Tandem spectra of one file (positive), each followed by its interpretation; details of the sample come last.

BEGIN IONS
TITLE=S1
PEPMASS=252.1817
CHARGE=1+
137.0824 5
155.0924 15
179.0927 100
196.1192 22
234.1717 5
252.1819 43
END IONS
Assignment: Ion C12H22N5O+, likely [M+H]+ of C12H21N5O; structure open. Estimated probability 0.92. RT 882 s.
Peak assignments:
252.1819 = precursor
234.1717 = C12H20N5+ loss of H2O
196.1192 = C8H14N5O+ loss of C4H8
179.0927 = C8H11N4O+ loss of C4H11N
155.0924 = C6H11N4O+ loss of C6H11N
137.0824 = C6H9N4+

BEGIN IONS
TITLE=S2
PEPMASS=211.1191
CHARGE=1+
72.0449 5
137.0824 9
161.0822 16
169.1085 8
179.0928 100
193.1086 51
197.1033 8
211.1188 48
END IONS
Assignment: Ion C9H15N4O2+, likely [M+H]+ of C9H14N4O2; structure open. Estimated probability 0.90. RT 844 s.
Peak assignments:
211.1188 = precursor
197.1033 = C8H13N4O2+ loss of CH2
193.1086 = C9H13N4O+ loss of H2O
179.0928 = C8H11N4O+ loss of CH4O
169.1085 = C7H13N4O+ loss of C2H2O
161.0822 = C8H9N4+ loss of CH6O2
137.0824 = C6H9N4+ loss of C3H6O2
72.0449 = C3H6NO+

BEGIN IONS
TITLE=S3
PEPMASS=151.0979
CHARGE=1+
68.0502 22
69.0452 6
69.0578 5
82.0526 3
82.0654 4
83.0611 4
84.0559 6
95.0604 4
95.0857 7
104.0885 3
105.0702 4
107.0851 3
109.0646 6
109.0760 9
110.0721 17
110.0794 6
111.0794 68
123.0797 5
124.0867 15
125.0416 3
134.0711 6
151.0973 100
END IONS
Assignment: Ion formula C7H11N4+; adduct and structure open. Estimated probability 0.99. RT 855 s.
Peak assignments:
151.0973 = precursor
134.0711 = C7H8N3+ loss of NH3
124.0867 = C6H10N3+ loss of HCN
110.0721 = C5H8N3+ loss of C2H3N
109.0760 = C6H9N2+ loss of CH2N2
95.0604 = C5H7N2+ loss of C2H4N2
84.0559 = C3H6N3+ loss of C4H5N
83.0611 = C4H7N2+ loss of C3H4N2
82.0654 = C5H8N+ loss of C2H3N3
69.0452 = C3H5N2+ loss of C4H6N2
68.0502 = C4H6N+ loss of C3H5N3

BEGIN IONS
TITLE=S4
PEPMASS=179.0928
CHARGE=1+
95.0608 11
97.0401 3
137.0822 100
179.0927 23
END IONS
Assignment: Ion formula C8H11N4O+; adduct and structure open. Estimated probability 1.00. RT 843 s.
Peak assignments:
179.0927 = precursor
137.0822 = C6H9N4+ loss of C2H2O
95.0608 = C5H7N2+ loss of C3H4N2O

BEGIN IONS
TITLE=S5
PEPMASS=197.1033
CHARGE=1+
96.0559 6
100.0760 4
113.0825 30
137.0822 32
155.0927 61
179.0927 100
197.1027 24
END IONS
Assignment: Ion C8H13N4O2+, likely [M+H]+ of C8H12N4O2; structure open. Estimated probability 0.98. RT 882 s.
Peak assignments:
197.1027 = precursor
179.0927 = C8H11N4O+ loss of H2O
155.0927 = C6H11N4O+ loss of C2H2O
137.0822 = C6H9N4+ loss of C2H4O2
113.0825 = C4H9N4+ loss of C4H4O2
96.0559 = C4H6N3+

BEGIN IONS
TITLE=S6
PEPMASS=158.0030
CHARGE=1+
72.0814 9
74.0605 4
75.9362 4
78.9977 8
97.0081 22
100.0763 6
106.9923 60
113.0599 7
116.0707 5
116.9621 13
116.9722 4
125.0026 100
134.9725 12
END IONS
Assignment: No confident match or formula. RT 875 s.

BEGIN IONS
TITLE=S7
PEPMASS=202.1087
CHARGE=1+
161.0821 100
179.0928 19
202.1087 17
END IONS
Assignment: Ion formula C10H12N5+; adduct and structure open. Estimated probability 1.00. RT 886 s.
Peak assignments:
202.1087 = precursor
161.0821 = C8H9N4+ loss of C2H3N

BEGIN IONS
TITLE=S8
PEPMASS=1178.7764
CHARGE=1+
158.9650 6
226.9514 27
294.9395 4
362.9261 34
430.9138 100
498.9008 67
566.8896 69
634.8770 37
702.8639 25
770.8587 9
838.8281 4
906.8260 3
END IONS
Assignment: Unassigned. RT 817 s.

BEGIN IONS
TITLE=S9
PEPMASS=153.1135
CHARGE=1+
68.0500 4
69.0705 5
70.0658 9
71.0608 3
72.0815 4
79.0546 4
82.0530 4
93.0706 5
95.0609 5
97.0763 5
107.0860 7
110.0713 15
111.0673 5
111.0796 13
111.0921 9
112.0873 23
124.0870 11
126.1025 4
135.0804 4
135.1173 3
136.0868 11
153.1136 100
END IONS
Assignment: Ion formula C7H13N4+; adduct and structure open. Estimated probability 0.99. RT 854 s.
Peak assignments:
153.1136 = precursor
136.0868 = C7H10N3+ loss of NH3
126.1025 = C6H12N3+ loss of HCN
124.0870 = C6H10N3+ loss of CH3N
112.0873 = C5H10N3+ loss of C2H3N
111.0921 = C6H11N2+ loss of CH2N2
111.0673 = C4H7N4+ loss of C3H6
110.0713 = C5H8N3+ loss of C2H5N
97.0763 = C5H9N2+ loss of C2H4N2
95.0609 = C5H7N2+ loss of C2H6N2
72.0815 = C4H10N+ loss of C3H3N3
71.0608 = C3H7N2+ loss of C4H6N2
70.0658 = C4H8N+ loss of C3H5N3
69.0705 = C5H9+ loss of C2H4N4
68.0500 = C4H6N+ loss of C3H7N3

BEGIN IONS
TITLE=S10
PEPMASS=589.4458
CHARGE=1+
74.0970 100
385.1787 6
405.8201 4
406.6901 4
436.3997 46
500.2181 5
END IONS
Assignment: No annotation. RT 811 s.

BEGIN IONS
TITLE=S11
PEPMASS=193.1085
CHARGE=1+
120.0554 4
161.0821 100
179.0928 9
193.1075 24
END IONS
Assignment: Ion C9H13N4O+, likely [M+H]+ of C9H12N4O; structure open. Estimated probability 0.90. RT 861 s.
Peak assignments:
193.1075 = precursor
179.0928 = C8H11N4O+ loss of CH2
161.0821 = C8H9N4+ loss of CH4O
120.0554 = C6H6N3+ loss of C3H7NO

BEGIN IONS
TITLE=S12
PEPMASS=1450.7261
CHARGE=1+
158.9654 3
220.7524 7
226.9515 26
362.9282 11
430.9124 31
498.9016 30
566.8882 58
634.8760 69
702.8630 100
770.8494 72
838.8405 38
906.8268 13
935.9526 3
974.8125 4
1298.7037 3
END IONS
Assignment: Unassigned. RT 798 s.

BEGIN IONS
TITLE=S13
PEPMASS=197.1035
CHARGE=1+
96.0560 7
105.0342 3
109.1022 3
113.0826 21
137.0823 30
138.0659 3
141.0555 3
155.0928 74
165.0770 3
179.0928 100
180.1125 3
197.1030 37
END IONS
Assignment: Ion C8H13N4O2+, likely [M+H]+ of C8H12N4O2; structure open. Estimated probability 0.97. RT 844 s.
Peak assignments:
197.1030 = precursor
179.0928 = C8H11N4O+ loss of H2O
155.0928 = C6H11N4O+ loss of C2H2O
137.0823 = C6H9N4+ loss of C2H4O2
113.0826 = C4H9N4+ loss of C4H4O2
96.0560 = C4H6N3+

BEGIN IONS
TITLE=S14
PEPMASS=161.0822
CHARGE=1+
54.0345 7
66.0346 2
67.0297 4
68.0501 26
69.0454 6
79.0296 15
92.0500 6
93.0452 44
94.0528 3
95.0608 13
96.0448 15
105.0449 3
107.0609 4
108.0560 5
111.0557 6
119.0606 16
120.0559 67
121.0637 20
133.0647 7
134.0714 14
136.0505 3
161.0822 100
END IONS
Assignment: Ion formula C8H9N4+; adduct and structure open. Estimated probability 1.00. RT 855 s.
Peak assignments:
161.0822 = precursor
134.0714 = C7H8N3+ loss of HCN
121.0637 = C6H7N3+•
120.0559 = C6H6N3+ loss of C2H3N
119.0606 = C7H7N2+ loss of CH2N2
108.0560 = C5H6N3+ loss of C3H3N
107.0609 = C6H7N2+ loss of C2H2N2
105.0449 = C6H5N2+ loss of C2H4N2
95.0608 = C5H7N2+ loss of C3H2N2
93.0452 = C5H5N2+ loss of C3H4N2
92.0500 = C6H6N+ loss of C2H3N3
79.0296 = C4H3N2+ loss of C4H6N2
69.0454 = C3H5N2+ loss of C5H4N2
68.0501 = C4H6N+ loss of C4H3N3
67.0297 = C3H3N2+ loss of C5H6N2
54.0345 = C3H4N+

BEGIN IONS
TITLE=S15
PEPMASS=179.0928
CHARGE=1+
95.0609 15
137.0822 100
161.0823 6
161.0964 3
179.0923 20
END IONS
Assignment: Ion formula C8H11N4O+; adduct and structure open. Estimated probability 1.00. RT 934 s.
Peak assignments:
179.0923 = precursor
161.0823 = C8H9N4+ loss of H2O
137.0822 = C6H9N4+ loss of C2H2O
95.0609 = C5H7N2+ loss of C3H4N2O

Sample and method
Acquired on: Q Exactive HF
Study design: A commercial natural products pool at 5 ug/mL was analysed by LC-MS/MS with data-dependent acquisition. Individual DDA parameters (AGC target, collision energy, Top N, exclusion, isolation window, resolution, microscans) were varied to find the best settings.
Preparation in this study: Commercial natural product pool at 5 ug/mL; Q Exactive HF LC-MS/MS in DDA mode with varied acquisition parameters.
Run details: method: DDA, NCE 20; material: commercial natural products pool; dose: 5 ug/mL
Project: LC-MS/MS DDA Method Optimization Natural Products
Keywords: Natural compounds, Parameters, DDA
